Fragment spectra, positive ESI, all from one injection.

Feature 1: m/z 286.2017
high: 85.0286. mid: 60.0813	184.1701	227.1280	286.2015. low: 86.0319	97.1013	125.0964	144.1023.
Composition C15H28NO4+; not identified further. Class: Fatty Acyls. Retention 3.1 min.
Peaks:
286.2015: C15H28NO4+ (precursor)
227.1280: C12H19O4+ (C3H9N lost)
184.1701: C11H22NO+ (C4H6O3 lost)
97.1013: C7H13+ (C8H15NO4 lost)
85.0286: C4H5O2+
60.0813: C3H10N+

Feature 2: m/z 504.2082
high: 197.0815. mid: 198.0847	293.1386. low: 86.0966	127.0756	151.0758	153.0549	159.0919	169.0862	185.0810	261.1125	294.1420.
Likely formula C22H30O12 ([M+NH4]+, ion C22H34NO12+). Retention 3.0 min.
Peaks:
293.1386: C16H21O5+
261.1125: C15H17O4+
197.0815: C10H13O4+
185.0810: C9H13O4+
153.0549: C8H9O3+

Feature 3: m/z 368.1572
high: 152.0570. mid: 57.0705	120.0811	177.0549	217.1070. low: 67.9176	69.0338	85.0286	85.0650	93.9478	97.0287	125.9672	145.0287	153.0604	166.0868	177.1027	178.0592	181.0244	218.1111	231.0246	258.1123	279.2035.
Likely formula C15H21N5O6 ([M+H]+, ion C15H22N5O6+). Class: Purine nucleosides. Retention 2.9 min.
Chance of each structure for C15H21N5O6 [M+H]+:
0.16 CC(C)CC(=O)Nc1nc2c(ncn2C2OC(CO)C(O)C2O)c(=O)[nH]1 (in silico)
0.84 none of these
Peaks:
217.1070: C10H17O5+ (C5H5N5O lost)
177.1027: C10H13N2O+ (C5H9N3O5 lost)
177.0549: C10H9O3+ (C5H13N5O3 lost)
166.0868: C9H12NO2+
152.0570: C5H6N5O+
120.0811: C8H10N+
85.0650: C5H9O+
85.0286: C4H5O2+
57.0705: C4H9+

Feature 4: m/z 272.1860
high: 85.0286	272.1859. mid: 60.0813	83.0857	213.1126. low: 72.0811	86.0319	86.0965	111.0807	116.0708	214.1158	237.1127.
Fragments are those of a acylcarnitine. Mass fits CAR 7:1, C14H25NO4, as [M+H]+. Retention 2.6 min.
Peaks:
272.1859: C14H26NO4+ (precursor)
213.1126: C11H17O4+ (C3H9N lost)
116.0708: C5H10NO2+ (C9H16O2 lost)
85.0286: C4H5O2+ (C10H21NO2 lost)
83.0857: C6H11+ (C8H15NO4 lost)
60.0813: C3H10N+

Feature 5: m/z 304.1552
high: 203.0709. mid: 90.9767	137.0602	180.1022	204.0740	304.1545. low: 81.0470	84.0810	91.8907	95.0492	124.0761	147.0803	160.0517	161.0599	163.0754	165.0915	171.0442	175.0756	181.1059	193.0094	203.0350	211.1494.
Likely formula C17H21NO4 ([M+H]+, ion C17H22NO4+). Class: Phenols. Retention 3.1 min.
Chance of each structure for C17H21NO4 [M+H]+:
0.12 COc1cc(C=CC=CC(=O)N2CCC(O)CC2)ccc1O (in silico)
0.88 none of these
Peaks:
304.1545: C17H22NO4+ (precursor)
203.0709: C12H11O3+ (C5H11NO lost)
180.1022: C10H14NO2+ (C7H8O2 lost)
175.0756: C11H11O2+ (C6H11NO2 lost)
171.0442: C11H7O2+ (C6H15NO2 lost)
165.0915: C10H13O2+ (C7H9NO2 lost)
137.0602: C8H9O2+ (C9H13NO2 lost)
124.0761: C7H10NO+ (C10H12O3 lost)
84.0810: C5H10N+

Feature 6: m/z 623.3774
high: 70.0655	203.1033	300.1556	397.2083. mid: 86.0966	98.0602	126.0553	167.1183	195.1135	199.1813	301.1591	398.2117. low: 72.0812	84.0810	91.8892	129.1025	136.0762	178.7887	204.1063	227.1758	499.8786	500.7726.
Likely formula C30H50N6O8 ([M+H]+, ion C30H51N6O8+). Retention 2.4 min.
Peaks:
397.2083: C18H29N4O6+
300.1556: C13H22N3O5+
227.1758: C12H23N2O2+
203.1033: C8H15N2O4+
199.1813: C11H23N2O+
195.1135: C10H15N2O2+
167.1183: C9H15N2O+
126.0553: C6H8NO2+
98.0602: C5H8NO+
86.0966: C5H12N+
84.0810: C5H10N+
72.0812: C4H10N+
70.0655: C4H8N+

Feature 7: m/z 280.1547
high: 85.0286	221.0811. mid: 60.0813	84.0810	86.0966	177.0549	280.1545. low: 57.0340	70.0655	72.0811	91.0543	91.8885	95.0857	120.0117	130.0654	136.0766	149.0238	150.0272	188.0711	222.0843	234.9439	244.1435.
Composition C15H22NO4+; not identified further. Retention 2.3 min.
Peaks:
280.1545: C15H22NO4+ (precursor)
221.0811: C12H13O4+ (C3H9N lost)
177.0549: C10H9O3+ (C5H13NO lost)
149.0238: C8H5O3+ (C7H17NO lost)
136.0766: C8H10NO+ (C7H12O3 lost)
130.0654: C9H8N+ (C6H14O4 lost)
95.0857: C7H11+ (C8H11NO4 lost)
91.0543: C7H7+ (C8H15NO4 lost)
86.0966: C5H12N+ (C10H10O4 lost)
85.0286: C4H5O2+ (C11H17NO2 lost)
84.0810: C5H10N+ (C10H12O4 lost)
72.0811: C4H10N+
70.0655: C4H8N+
60.0813: C3H10N+

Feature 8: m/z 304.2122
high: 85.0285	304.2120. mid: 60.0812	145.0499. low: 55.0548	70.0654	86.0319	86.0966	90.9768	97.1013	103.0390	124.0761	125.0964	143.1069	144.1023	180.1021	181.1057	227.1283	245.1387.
acylcarnitine; CAR 8:0;O; C15H29NO5; [M+H]+. Retention 2.7 min.
Peaks:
304.2120: C15H30NO5+ (precursor)
245.1387: C12H21O5+ (C3H9N lost)
227.1283: C12H19O4+ (C3H11NO lost)
145.0499: C6H9O4+ (C9H21NO lost)
125.0964: C8H13O+ (C7H17NO4 lost)
103.0390: C4H7O3+
97.1013: C7H13+
85.0285: C4H5O2+
70.0654: C4H8N+
60.0812: C3H10N+

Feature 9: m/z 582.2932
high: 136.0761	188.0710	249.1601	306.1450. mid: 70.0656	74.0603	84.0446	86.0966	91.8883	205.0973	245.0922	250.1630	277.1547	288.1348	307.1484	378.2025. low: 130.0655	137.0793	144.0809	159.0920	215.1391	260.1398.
Likely formula C30H39N5O7 ([M+H]+, ion C30H40N5O7+). Retention 3.1 min.
Chance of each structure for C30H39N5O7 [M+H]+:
0.09 CCC(C)C(NC(=O)C(N)Cc1ccc(O)cc1)C(=O)NC(C(=O)NC(Cc1c[nH]c2ccccc12)C(=O)O)C(C)O (in silico)
0.06 CC(C)CC(NC(=O)C(N)Cc1ccc(O)cc1)C(=O)NC(C(=O)NC(Cc1c[nH]c2ccccc12)C(=O)O)C(C)O (in silico)
0.85 none of these
Peaks:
378.2025: C19H28N3O5+
306.1450: C15H20N3O4+
288.1348: C15H18N3O3+
277.1547: C15H21N2O3+
260.1398: C14H18N3O2+
249.1601: C14H21N2O2+
245.0922: C13H13N2O3+
215.1391: C10H19N2O3+
205.0973: C11H13N2O2+
188.0710: C11H10NO2+
159.0920: C10H11N2+
144.0809: C10H10N+
136.0761: C8H10NO+
130.0655: C9H8N+
86.0966: C5H12N+
84.0446: C4H6NO+
74.0603: C3H8NO+
70.0656: C4H8N+

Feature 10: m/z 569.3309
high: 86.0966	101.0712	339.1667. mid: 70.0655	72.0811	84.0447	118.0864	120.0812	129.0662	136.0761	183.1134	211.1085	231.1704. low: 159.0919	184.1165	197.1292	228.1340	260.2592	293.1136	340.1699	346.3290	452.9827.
Likely formula C26H44N6O8 ([M+H]+, ion C26H45N6O8+). Retention 3.0 min.
Chance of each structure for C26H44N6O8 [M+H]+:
0.06 CCC(C)C(NC(=O)C(CCC(N)=O)NC(=O)C(NC(=O)C1CCC(=O)N1)C(C)C)C(=O)NC(C(=O)O)C(C)C (in silico)
0.05 CC(C)CC(NC(=O)C(CCC(N)=O)NC(=O)C(NC(=O)C1CCC(=O)N1)C(C)C)C(=O)NC(C(=O)O)C(C)C (in silico)
0.89 none of these
Peaks:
339.1667: C15H23N4O5+
293.1136: C14H17N2O5+
260.2592: C15H34NO2+
231.1704: C11H23N2O3+
228.1340: C10H18N3O3+
211.1085: C10H15N2O3+
197.1292: C10H17N2O2+
183.1134: C9H15N2O2+
159.0919: C10H11N2+
136.0761: C8H10NO+
129.0662: C5H9N2O2+
120.0812: C8H10N+
118.0864: C5H12NO2+
101.0712: C4H9N2O+
86.0966: C5H12N+
84.0447: C4H6NO+
72.0811: C4H10N+
70.0655: C4H8N+

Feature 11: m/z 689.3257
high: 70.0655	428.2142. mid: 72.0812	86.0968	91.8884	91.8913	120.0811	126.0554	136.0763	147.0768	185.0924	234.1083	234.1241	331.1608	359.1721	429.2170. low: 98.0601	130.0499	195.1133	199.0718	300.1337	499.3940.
Likely formula C31H44N8O10 ([M+H]+, ion C31H45N8O10+). Retention 2.5 min.
Peaks:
428.2142: C18H30N5O7+
234.1241: C12H16N3O2+
234.1083: C8H16N3O5+
199.0718: C8H11N2O4+
195.1133: C10H15N2O2+
185.0924: C8H13N2O3+
147.0768: C5H11N2O3+
136.0763: C8H10NO+
130.0499: C5H8NO3+
126.0554: C6H8NO2+
120.0811: C8H10N+
98.0601: C5H8NO+
86.0968: C5H12N+
72.0812: C4H10N+
70.0655: C4H8N+

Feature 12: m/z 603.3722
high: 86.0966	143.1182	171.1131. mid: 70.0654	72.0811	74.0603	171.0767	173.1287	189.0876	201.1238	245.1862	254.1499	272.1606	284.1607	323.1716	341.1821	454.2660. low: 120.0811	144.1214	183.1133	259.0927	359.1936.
Likely formula C27H50N6O9 ([M+H]+, ion C27H51N6O9+). Retention 2.9 min.
Peaks:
454.2660: C21H36N5O6+ (C6H15NO3 lost)
359.1936: C15H27N4O6+
284.1607: C13H22N3O4+
272.1606: C12H22N3O4+
259.0927: C10H15N2O6+
254.1499: C12H20N3O3+
245.1862: C12H25N2O3+
201.1238: C9H17N2O3+
189.0876: C7H13N2O4+
183.1133: C9H15N2O2+
173.1287: C8H17N2O2+
171.1131: C8H15N2O2+
171.0767: C7H11N2O3+
143.1182: C7H15N2O+
120.0811: C8H10N+
86.0966: C5H12N+
74.0603: C3H8NO+
72.0811: C4H10N+
70.0654: C4H8N+

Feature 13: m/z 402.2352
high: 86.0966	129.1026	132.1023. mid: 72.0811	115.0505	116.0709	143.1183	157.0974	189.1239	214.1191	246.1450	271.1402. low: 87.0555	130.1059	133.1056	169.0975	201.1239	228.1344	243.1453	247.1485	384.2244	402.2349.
Likely formula C17H31N5O6 ([M+H]+, ion C17H32N5O6+). Retention 2.3 min.
Chance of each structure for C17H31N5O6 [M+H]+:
0.19 CC(C)CC(NC(=O)CNC(=O)CNC(=O)C(NC(=O)CN)C(C)C)C(=O)O (in silico)
0.81 none of these
Peaks:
402.2349: C17H32N5O6+ (precursor)
384.2244: C17H30N5O5+ (H2O lost)
271.1402: C11H19N4O4+ (C6H13NO2 lost)
246.1450: C10H20N3O4+ (C7H12N2O2 lost)
243.1453: C10H19N4O3+ (C7H13NO3 lost)
228.1344: C10H18N3O3+ (C7H14N2O3 lost)
214.1191: C9H16N3O3+ (C8H16N2O3 lost)
201.1239: C9H17N2O3+
189.1239: C8H17N2O3+
169.0975: C8H13N2O2+
157.0974: C7H13N2O2+
143.1183: C7H15N2O+
132.1023: C6H14NO2+
129.1026: C6H13N2O+
116.0709: C5H10NO2+
115.0505: C4H7N2O2+
87.0555: C3H7N2O+
86.0966: C5H12N+
72.0811: C4H10N+

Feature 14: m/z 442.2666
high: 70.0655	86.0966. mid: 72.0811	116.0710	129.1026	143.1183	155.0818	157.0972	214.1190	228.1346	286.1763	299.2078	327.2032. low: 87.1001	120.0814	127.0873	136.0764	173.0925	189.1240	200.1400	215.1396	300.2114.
Likely formula C20H35N5O6 ([M+H]+, ion C20H36N5O6+). Retention 2.6 min.
Peaks:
327.2032: C15H27N4O4+ (C5H9NO2 lost)
299.2078: C14H27N4O3+ (C6H9NO3 lost)
286.1763: C13H24N3O4+ (C7H12N2O2 lost)
228.1346: C10H18N3O3+
215.1396: C10H19N2O3+
214.1190: C9H16N3O3+
200.1400: C9H18N3O2+
189.1240: C8H17N2O3+
173.0925: C7H13N2O3+
157.0972: C7H13N2O2+
155.0818: C7H11N2O2+
143.1183: C7H15N2O+
136.0764: C8H10NO+
129.1026: C6H13N2O+
127.0873: C6H11N2O+
120.0814: C8H10N+
116.0710: C5H10NO2+
86.0966: C5H12N+
72.0811: C4H10N+
70.0655: C4H8N+

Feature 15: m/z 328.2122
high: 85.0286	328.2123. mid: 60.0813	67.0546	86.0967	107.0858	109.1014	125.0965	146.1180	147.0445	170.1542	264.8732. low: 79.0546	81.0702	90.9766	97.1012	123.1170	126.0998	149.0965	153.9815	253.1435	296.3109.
Lipid: CAR 10:2;O (C17H29NO5, [M+H]+). Retention 3.0 min.
Peaks:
328.2123: C17H30NO5+ (precursor)
253.1435: C14H21O4+ (C3H9NO lost)
170.1542: C10H20NO+ (C7H10O4 lost)
149.0965: C10H13O+ (C7H17NO4 lost)
147.0445: C9H7O2+ (C8H23NO3 lost)
146.1180: C7H16NO2+ (C10H14O3 lost)
125.0965: C8H13O+
123.1170: C9H15+
109.1014: C8H13+
107.0858: C8H11+
97.1012: C7H13+
86.0967: C5H12N+
85.0286: C4H5O2+
81.0702: C6H9+
79.0546: C6H7+
67.0546: C5H7+
60.0813: C3H10N+

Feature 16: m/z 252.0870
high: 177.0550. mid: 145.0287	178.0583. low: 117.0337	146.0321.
Composition C12H14NO5+; not identified further. Retention 2.4 min.
Peaks:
177.0550: C10H9O3+ (C2H5NO2 lost)
145.0287: C9H5O2+ (C3H9NO3 lost)

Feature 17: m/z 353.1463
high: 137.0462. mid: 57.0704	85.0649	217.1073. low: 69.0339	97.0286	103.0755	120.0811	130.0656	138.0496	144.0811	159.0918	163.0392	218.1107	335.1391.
Likely formula C15H20N4O6 ([M+H]+, ion C15H21N4O6+). Retention 2.9 min.
Chance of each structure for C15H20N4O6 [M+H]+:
0.13 CC(C)CC(=O)OCC1OC(n2cnc3c(=O)[nH]cnc32)C(O)C1O
0.07 CC(C)CC(=O)OC1C(O)C(CO)OC1n1cnc2c(=O)[nH]cnc21 (in silico)
0.80 none of these
Peaks:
217.1073: C10H17O5+ (C5H4N4O lost)
159.0918: C10H11N2+ (C5H10N2O6 lost)
144.0811: C10H10N+
137.0462: C5H5N4O+
85.0649: C5H9O+
69.0339: C4H5O+
57.0704: C4H9+

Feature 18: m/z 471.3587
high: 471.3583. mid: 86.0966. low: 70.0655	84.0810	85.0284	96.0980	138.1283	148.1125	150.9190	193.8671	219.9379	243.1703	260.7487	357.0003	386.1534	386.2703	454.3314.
Composition C29H47N2O3+; not identified further. Retention 3.1 min.
Peaks:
471.3583: C29H47N2O3+ (precursor)
454.3314: C29H44NO3+ (NH3 lost)
386.2703: C24H36NO3+ (C5H11N lost)
243.1703: C12H23N2O3+
148.1125: C10H14N+
138.1283: C9H16N+
86.0966: C5H12N+
85.0284: C4H5O2+
84.0810: C5H10N+
70.0655: C4H8N+

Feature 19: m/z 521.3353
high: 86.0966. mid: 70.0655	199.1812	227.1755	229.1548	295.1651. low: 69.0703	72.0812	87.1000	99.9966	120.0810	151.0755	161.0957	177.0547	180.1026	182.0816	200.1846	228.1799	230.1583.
Likely formula C27H44N4O6 ([M+H]+, ion C27H45N4O6+). Retention 3.0 min.
Peaks:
295.1651: C15H23N2O4+
229.1548: C11H21N2O3+
227.1755: C12H23N2O2+
199.1812: C11H23N2O+
180.1026: C10H14NO2+
151.0755: C9H11O2+
120.0810: C8H10N+
86.0966: C5H12N+
70.0655: C4H8N+

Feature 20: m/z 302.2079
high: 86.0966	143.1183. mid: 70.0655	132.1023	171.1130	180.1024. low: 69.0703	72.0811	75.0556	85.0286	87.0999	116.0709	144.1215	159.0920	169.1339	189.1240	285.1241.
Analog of Gly-Ile (CCC(C)C(NC(=O)CN)C(=O)O); mass difference +113.0841, +C6H11NO. That gives C14H27N3O4 ([M+H]+). Treat the relationship as a lead only. Retention 2.5 min.
Peaks:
189.1240: C8H17N2O3+ (C6H11NO lost)
171.1130: C8H15N2O2+ (C6H13NO2 lost)
169.1339: C9H17N2O+ (C5H11NO3 lost)
143.1183: C7H15N2O+ (C7H13NO3 lost)
132.1023: C6H14NO2+ (C8H14N2O2 lost)
116.0709: C5H10NO2+ (C9H18N2O2 lost)
86.0966: C5H12N+
75.0556: C2H7N2O+
72.0811: C4H10N+
70.0655: C4H8N+
69.0703: C5H9+

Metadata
Species: Homo sapiens
Acquired on: Q Exactive
Preparation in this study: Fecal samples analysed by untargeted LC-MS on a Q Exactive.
Clinical group: inflammatory bowel disease
Material: feces
Data set: IBD Stool Samples Metabolomics
